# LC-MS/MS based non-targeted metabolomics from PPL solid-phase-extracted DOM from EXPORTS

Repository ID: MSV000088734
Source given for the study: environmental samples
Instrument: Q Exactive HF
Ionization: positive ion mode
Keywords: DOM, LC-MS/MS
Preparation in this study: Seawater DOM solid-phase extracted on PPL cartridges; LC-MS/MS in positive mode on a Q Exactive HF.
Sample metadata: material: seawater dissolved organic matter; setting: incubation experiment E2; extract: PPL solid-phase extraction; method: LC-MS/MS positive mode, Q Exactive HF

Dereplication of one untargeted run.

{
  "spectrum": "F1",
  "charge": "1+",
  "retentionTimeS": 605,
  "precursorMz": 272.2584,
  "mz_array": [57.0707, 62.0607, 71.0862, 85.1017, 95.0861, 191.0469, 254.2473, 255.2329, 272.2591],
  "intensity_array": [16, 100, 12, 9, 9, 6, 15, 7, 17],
  "label": ["C4H9+", "C2H8NO+", "C5H11+", "C6H13+", "C7H11+", "", "", "C16H31O2+ (NH3 lost)", "precursor"]
}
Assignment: Fragments are those of a N-acylethanolamine. Mass fits NAE 14:0, C16H33NO2, as [M+H]+.

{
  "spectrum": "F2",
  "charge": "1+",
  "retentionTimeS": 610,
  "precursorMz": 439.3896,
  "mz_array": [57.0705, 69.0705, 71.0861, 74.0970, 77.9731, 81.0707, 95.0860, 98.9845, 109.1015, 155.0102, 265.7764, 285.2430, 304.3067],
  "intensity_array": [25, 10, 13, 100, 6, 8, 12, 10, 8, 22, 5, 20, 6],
  "label": ["C4H9+", "C5H9+", "C5H11+", "C4H12N+", "", "C6H9+", "C7H11+", "", "C8H13+", "", "", "C17H33O3+", ""]
}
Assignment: Ion formula probably C26H51N2O3+. Confidence 0.51.

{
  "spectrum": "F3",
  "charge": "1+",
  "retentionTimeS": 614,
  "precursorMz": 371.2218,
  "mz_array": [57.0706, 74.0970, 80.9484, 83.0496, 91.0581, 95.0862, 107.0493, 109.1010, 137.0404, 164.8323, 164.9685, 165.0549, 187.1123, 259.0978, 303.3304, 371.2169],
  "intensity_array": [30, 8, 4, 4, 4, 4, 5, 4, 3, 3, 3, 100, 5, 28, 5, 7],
  "label": ["C4H9+", "", "", "C5H7O+", "", "", "C7H7O+", "", "", "", "", "C9H9O3+", "C13H15O+", "C15H15O4+", "", ""]
}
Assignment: Likely formula C23H30O4 ([M+H]+, ion C23H31O4+). Confidence 0.94.
Candidates for C23H30O4 [M+H]+, with the chance of each: COc1ccc(C(=O)c2cc(C(C)(C)C)c(O)c(C(C)(C)C)c2)cc1OC, p=0.05 | COc1ccc(C(=O)Oc2ccc(C(C)(C)C)cc2C(C)(C)C)cc1OC (in silico), p=0.04 | COc1ccc(OC)c(C(=O)c2cc(C(C)(C)C)c(O)c(C(C)(C)C)c2)c1 (in silico), p=0.04 | COc1ccc(C(=O)Oc2ccc(C(C)(C)CC(C)(C)C)cc2)cc1OC (in silico), p=0.03 | not listed, p=0.84

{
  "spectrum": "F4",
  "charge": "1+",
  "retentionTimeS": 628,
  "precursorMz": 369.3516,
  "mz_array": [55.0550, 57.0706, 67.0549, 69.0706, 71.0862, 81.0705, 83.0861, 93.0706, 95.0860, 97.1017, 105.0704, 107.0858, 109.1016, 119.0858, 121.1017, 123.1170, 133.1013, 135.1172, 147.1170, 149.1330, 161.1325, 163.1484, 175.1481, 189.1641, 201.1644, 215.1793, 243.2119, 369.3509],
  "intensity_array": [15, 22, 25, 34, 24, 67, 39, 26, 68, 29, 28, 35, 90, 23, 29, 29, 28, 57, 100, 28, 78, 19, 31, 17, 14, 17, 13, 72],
  "label": ["C4H7+", "C4H9+", "C5H7+", "C5H9+", "C5H11+", "C6H9+", "C6H11+", "C7H9+", "C7H11+", "C7H13+", "C8H9+", "C8H11+", "C8H13+", "C9H11+", "C9H13+", "C9H15+", "C10H13+", "C10H15+", "C11H15+", "C11H17+", "C12H17+", "C12H19+", "C13H19+", "C14H21+", "C15H21+", "C16H23+", "C18H27+", "precursor"]
}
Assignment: Composition C27H45+; not identified further. Class: Steroids and steroid derivatives. Confidence 1.00.
Candidates, with the chance of each: Cholestan-3-One, CC(C)CCCC(C)C1CCC2C3CCC4CC(=O)CCC4(C)C3CCC12C as [M+H-H2O]+, p=0.18 | 5-beta-cholestan-3-beta,6-beta-diol, CC(C)CCCC(C)C1CCC2C3CC(O)C4CC(O)CCC4(C)C3CCC12C as [M+H-2H2O]+, p=0.07 | 5beta-cholestane-3alpha,7alpha-diol, CC(C)CCCC(C)C1CCC2C3C(O)CC4CC(O)CCC4(C)C3CCC12C as [M+H-2H2O]+, p=0.06 | 5alpha-Hydroxycholesterol, CC(C)CCCC(C)C1CCC2C3CCC4(O)CC(O)CCC4(C)C3CCC12C as [M+H-2H2O]+, p=0.06 | CC(C)CCCC(C)C1CCC2C3CCC4CC(O)CC(O)C4(C)C3CCC12C as [M+H-2H2O]+, p=0.05 | not listed, p=0.58

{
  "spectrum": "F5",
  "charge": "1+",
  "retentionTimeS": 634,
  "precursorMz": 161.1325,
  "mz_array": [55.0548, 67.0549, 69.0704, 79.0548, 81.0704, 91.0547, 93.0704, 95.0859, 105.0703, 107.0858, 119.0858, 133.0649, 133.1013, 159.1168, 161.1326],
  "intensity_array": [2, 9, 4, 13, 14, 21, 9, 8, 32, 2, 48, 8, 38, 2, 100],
  "label": ["", "C5H7+ (C7H10 lost)", "C5H9+ (C7H8 lost)", "C6H7+ (C6H10 lost)", "C6H9+ (C6H8 lost)", "C7H7+ (C5H10 lost)", "C7H9+ (C5H8 lost)", "C7H11+ (C5H6 lost)", "C8H9+ (C4H8 lost)", "C8H11+ (C4H6 lost)", "C9H11+ (C3H6 lost)", "", "C10H13+ (C2H4 lost)", "", "precursor"]
}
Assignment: Composition C12H17+; not identified further. Possibly formed in the source. Confidence 0.99.

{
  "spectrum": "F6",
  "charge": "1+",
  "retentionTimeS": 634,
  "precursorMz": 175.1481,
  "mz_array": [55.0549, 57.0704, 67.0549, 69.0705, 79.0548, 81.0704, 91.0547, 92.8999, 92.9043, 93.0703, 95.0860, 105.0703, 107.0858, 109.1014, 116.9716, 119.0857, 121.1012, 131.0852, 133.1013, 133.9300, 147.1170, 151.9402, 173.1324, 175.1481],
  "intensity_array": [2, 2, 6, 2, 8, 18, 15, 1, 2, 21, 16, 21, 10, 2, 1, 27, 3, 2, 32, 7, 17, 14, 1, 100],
  "label": ["C4H7+", "C4H9+", "C5H7+", "C5H9+", "C6H7+ (C7H12 lost)", "C6H9+ (C7H10 lost)", "C7H7+ (C6H12 lost)", "", "", "C7H9+ (C6H10 lost)", "C7H11+ (C6H8 lost)", "C8H9+ (C5H10 lost)", "C8H11+ (C5H8 lost)", "C8H13+ (C5H6 lost)", "", "C9H11+ (C4H8 lost)", "C9H13+ (C4H6 lost)", "C10H11+ (C3H8 lost)", "C10H13+ (C3H6 lost)", "", "C11H15+ (C2H4 lost)", "", "", "precursor"]
}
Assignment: Composition C13H19+; not identified further. Confidence 1.00.

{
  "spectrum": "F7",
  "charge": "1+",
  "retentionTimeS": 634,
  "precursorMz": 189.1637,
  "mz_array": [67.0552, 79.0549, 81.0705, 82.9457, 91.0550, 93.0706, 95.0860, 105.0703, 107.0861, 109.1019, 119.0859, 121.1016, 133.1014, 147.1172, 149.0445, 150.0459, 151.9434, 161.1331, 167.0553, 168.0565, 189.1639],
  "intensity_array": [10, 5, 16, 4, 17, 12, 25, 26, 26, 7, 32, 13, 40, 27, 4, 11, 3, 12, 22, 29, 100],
  "label": ["C5H7+", "C6H7+", "C6H9+", "", "C7H7+ (C7H14 lost)", "C7H9+ (C7H12 lost)", "C7H11+ (C7H10 lost)", "C8H9+ (C6H12 lost)", "C8H11+ (C6H10 lost)", "C8H13+ (C6H8 lost)", "C9H11+ (C5H10 lost)", "C9H13+ (C5H8 lost)", "C10H13+ (C4H8 lost)", "C11H15+ (C3H6 lost)", "", "", "", "C12H17+ (C2H4 lost)", "", "", "precursor"]
}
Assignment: Composition C14H21+; not identified further. Confidence 1.00.

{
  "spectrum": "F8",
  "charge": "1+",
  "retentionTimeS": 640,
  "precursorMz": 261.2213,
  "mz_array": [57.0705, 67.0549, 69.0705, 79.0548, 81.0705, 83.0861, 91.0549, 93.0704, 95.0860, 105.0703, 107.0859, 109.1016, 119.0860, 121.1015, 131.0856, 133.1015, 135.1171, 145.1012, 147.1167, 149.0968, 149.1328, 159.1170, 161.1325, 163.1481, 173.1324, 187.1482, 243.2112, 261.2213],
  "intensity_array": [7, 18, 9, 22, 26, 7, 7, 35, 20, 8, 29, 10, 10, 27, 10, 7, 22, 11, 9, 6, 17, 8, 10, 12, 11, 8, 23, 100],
  "label": ["C4H9+", "C5H7+", "C5H9+", "C6H7+", "C6H9+", "C6H11+", "C7H7+", "C7H9+", "C7H11+", "C8H9+", "C8H11+", "C8H13+", "C9H11+", "C9H13+", "C10H11+", "C10H13+", "C10H15+", "C11H13+", "C11H15+", "C10H13O+", "C11H17+", "C12H15+", "C12H17+", "C12H19+ (C6H10O lost)", "C13H17+ (C5H12O lost)", "C14H19+ (C4H10O lost)", "C18H27+ (H2O lost)", "precursor"]
}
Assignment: Composition C18H29O+; not identified further. Confidence 1.00.

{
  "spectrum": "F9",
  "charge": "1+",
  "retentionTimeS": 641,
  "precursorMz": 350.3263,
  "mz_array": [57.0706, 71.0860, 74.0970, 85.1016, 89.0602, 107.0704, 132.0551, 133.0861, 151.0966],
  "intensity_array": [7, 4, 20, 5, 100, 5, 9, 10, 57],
  "label": ["C4H9+", "C5H11+", "", "C6H13+", "", "C4H11O3+", "", "", "C6H15O4+"]
}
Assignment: Composition C19H44NO4+; not identified further. Confidence 0.93.

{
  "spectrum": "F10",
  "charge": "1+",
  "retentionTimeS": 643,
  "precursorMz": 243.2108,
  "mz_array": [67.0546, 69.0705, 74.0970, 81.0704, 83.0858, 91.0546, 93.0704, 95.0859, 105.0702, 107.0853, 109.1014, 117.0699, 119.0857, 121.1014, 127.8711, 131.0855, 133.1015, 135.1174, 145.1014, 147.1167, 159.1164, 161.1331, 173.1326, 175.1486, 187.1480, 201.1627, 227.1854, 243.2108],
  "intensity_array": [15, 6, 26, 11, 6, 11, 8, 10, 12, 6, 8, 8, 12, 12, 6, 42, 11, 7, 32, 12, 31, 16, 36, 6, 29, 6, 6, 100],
  "label": ["C5H7+", "C5H9+", "", "C6H9+", "C6H11+", "C7H7+", "C7H9+", "C7H11+", "C8H9+", "C8H11+", "C8H13+", "C9H9+", "C9H11+", "C9H13+", "", "C10H11+", "C10H13+", "C10H15+", "C11H13+ (C7H14 lost)", "C11H15+ (C7H12 lost)", "C12H15+ (C6H12 lost)", "C12H17+ (C6H10 lost)", "C13H17+ (C5H10 lost)", "C13H19+ (C5H8 lost)", "C14H19+ (C4H8 lost)", "", "", "precursor"]
}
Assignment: Composition C18H27+; not identified further. Confidence 1.00.
Candidates for C18H28O [M+H-H2O]+, with the chance of each: CCC=CCC=CCC=CC=CC(O)CC=CCC (in silico), p=0.04 | CCC=CCC=CC=CC(O)CC=CCC=CCC (in silico), p=0.03 | CCC=CCC=CCC=CCC=CC=CC(O)CC (in silico), p=0.03 | not listed, p=0.90

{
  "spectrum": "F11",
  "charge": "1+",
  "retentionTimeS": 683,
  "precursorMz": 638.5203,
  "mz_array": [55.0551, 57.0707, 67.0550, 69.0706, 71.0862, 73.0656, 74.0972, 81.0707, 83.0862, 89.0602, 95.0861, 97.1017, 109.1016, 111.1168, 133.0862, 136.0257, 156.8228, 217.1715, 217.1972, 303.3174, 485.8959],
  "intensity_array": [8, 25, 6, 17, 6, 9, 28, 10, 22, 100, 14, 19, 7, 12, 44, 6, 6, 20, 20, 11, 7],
  "label": ["C4H7+", "C4H9+", "C5H7+", "C5H9+", "C5H11+", "C4H9O+", "", "C6H9+", "C6H11+", "", "C7H11+", "C7H13+", "C8H13+", "C8H15+", "", "", "", "", "", "", ""]
}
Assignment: Composition C34H72NO9+; not identified further. Class: Organooxygen compounds. Confidence 0.97.

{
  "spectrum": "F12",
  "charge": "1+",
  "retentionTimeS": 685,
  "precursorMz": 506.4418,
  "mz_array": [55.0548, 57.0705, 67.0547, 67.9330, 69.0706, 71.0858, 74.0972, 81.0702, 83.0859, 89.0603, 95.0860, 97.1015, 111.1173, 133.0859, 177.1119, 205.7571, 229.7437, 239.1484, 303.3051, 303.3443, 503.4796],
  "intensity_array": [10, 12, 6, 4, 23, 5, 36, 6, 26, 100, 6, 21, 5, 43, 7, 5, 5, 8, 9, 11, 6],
  "label": ["C4H7+", "C4H9+", "C5H7+", "", "C5H9+", "C5H11+", "", "C6H9+", "C6H11+", "", "C7H11+", "C7H13+", "C8H15+", "", "", "", "", "", "", "", ""]
}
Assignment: Composition C28H60NO6+; not identified further. Confidence 1.00.

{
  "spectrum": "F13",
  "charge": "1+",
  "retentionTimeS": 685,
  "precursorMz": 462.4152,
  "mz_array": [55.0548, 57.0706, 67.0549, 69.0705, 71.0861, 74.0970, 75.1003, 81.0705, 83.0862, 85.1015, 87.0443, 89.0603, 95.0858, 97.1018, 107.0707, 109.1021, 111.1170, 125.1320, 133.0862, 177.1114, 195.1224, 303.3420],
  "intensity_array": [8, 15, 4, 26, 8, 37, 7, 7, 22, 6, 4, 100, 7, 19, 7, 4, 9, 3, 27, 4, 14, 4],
  "label": ["C4H7+", "C4H9+", "C5H7+", "C5H9+", "C5H11+", "", "", "C6H9+", "C6H11+", "C6H13+", "", "", "C7H11+", "C7H13+", "C4H11O3+", "", "C8H15+", "", "", "", "C8H19O5+", ""]
}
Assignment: Composition C26H56NO5+; not identified further. Class: Organooxygen compounds. Confidence 0.95.

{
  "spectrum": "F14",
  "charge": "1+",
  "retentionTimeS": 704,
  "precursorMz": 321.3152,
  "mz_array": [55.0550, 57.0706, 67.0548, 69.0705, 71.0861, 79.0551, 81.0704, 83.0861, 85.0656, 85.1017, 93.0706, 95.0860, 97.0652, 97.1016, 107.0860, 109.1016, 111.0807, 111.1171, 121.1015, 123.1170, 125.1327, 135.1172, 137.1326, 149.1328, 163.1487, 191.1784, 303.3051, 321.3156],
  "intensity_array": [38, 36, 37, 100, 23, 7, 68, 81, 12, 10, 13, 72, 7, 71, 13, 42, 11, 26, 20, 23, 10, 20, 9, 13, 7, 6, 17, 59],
  "label": ["C4H7+", "C4H9+", "C5H7+", "C5H9+", "C5H11+", "C6H7+", "C6H9+", "C6H11+", "C5H9O+", "C6H13+", "C7H9+", "C7H11+", "C6H9O+", "C7H13+", "C8H11+", "C8H13+", "C7H11O+", "C8H15+", "C9H13+", "C9H15+", "C9H17+", "C10H15+", "C10H17+", "C11H17+", "C12H19+", "", "C22H39+ (H2O lost)", "precursor"]
}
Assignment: Composition C22H41O+; not identified further. Class: Fatty Acyls. Confidence 1.00.
